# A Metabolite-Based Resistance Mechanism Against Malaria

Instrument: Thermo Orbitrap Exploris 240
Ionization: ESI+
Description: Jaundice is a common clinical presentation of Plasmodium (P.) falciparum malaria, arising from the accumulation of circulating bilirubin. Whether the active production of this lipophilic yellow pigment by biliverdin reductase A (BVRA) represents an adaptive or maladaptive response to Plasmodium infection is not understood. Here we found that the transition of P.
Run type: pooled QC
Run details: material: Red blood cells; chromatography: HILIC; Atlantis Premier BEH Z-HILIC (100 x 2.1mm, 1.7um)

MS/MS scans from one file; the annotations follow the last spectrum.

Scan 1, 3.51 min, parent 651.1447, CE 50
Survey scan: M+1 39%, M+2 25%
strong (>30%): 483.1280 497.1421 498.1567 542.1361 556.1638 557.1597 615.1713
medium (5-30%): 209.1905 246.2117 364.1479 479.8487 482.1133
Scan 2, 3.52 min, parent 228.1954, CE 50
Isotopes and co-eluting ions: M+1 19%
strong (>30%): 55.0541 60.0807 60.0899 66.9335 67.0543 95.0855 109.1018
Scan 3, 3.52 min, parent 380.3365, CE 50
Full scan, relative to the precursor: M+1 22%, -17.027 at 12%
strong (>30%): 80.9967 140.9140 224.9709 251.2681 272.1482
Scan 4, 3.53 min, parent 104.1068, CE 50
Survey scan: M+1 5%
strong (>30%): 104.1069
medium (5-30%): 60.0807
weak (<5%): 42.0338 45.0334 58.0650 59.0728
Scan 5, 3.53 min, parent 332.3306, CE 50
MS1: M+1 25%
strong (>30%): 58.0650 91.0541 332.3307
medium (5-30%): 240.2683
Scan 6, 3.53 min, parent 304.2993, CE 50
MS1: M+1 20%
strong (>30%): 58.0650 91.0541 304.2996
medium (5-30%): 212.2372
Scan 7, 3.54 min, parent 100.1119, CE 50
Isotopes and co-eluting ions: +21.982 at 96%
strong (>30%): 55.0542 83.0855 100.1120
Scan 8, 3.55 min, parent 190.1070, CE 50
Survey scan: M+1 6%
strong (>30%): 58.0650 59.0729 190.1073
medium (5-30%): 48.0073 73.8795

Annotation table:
1 (651.1447): No annotation.
2 (228.1954): Composition C13H26NO2+; not identified further.
Annotated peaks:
  55.0541 C4H7+
  67.0543 C5H7+
  95.0855 C7H11+
  109.1018 C8H13+
3 (380.3365): No annotation.
4 (104.1068): Choline, C[N+](C)(C)CCO; C5H14NO, [M]+. No standard was run. Likely class: Organonitrogen compounds. (p = 0.94).
Ranked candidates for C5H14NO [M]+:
  Choline, C[N+](C)(C)CCO, p=0.94
  not listed, p=0.06
Annotated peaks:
  42.0338 C2H4N+
  45.0334 C2H5O+
  58.0650 C3H8N+ dimethyliminium
  60.0807 C3H10N+ protonated trimethylamine
  104.1069 C5H14NO+ precursor
5 (332.3306): Benzyl-dimethyl-tetradecylammonium, CCCCCCCCCCCCCC[N+](C)(C)Cc1ccccc1 or a close isomer (C23H42N, [M]+). Likely class: Benzene and substituted derivatives.
Ranked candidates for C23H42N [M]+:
  Benzyl-dimethyl-tetradecylammonium, CCCCCCCCCCCCCC[N+](C)(C)Cc1ccccc1, p=0.97
  not listed, p=0.03
Annotated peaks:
  58.0650 C3H8N+
  91.0541 C7H7+
  240.2683 C16H34N+
  332.3307 C23H42N+ precursor
6 (304.2993): Benzododecinium, CCCCCCCCCCCC[N+](C)(C)Cc1ccccc1 or a close isomer (C21H38N, [M]+). Likely class: Benzene and substituted derivatives.
Ranked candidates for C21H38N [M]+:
  Benzododecinium, CCCCCCCCCCCC[N+](C)(C)Cc1ccccc1, p=0.97
  not listed, p=0.03
Annotated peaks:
  58.0650 C3H8N+
  91.0541 C7H7+
  212.2372 C14H30N+
  304.2996 C21H38N+ precursor
7 (100.1119): Composition C6H14N+; not identified further.
Annotated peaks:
  55.0542 C4H7+
  83.0855 C6H11+
  100.1120 C6H14N+ precursor
8 (190.1070): Composition C8H16NO4+; not identified further. (p = 0.99).
Annotated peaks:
  58.0650 C3H8N+
  190.1073 C8H16NO4+ precursor
